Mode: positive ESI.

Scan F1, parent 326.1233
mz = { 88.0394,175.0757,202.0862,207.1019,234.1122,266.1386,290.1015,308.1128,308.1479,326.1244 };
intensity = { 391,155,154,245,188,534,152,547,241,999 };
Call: Fragment formulas: 308.1128 C15H18NO6+, 88.0394 C3H6NO2+. C15H20NO7+; most likely C15H19NO7 as [M+H]+. No structure assigned. Elutes at 514 s.

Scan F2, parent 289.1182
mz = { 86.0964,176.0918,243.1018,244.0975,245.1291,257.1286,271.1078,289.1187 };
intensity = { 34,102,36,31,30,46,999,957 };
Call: The ion is C15H17N2O4+. Another ion of the same compound would help confirm this. Elutes at 519 s.

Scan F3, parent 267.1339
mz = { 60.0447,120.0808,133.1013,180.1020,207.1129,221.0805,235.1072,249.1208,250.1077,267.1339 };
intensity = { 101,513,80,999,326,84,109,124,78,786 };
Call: C13H19N2O4+; most likely C13H18N2O4 as [M+H]+. No structure assigned. Class: Carboxylic acids and derivatives. Elutes at 518 s.
Ranked candidates for C13H18N2O4 [M+H]+: 12% COC(=O)C(Cc1ccccc1)NC(=O)C(N)CO (in silico) | 88% other

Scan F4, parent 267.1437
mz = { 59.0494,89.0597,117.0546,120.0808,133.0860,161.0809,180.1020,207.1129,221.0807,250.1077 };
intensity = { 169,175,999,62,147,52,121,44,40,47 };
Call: C11H23O7+; most likely C11H22O7 as [M+H]+. No structure assigned. Class: Carboxylic acids and derivatives. Elutes at 529 s.
Ranked candidates for C11H22O7 [M+H]+: 22% COC(=O)COCCOCCOCCOCCO | 78% other

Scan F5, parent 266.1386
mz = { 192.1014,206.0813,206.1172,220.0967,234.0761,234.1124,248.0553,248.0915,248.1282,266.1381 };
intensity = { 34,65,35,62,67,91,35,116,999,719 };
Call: The ion is C14H20NO4+. Elutes at 522 s.

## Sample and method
Listed for the study as a whole: Synechococcus, environmental samples
Acquired on: Q Exactive HF
Preparation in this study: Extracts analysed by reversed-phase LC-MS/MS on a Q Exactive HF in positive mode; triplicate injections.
Method: positive mode LC-MS/MS, Q Exactive HF
Dataset: DOM Interlab-LCMS 2021 - Lab24
Accession: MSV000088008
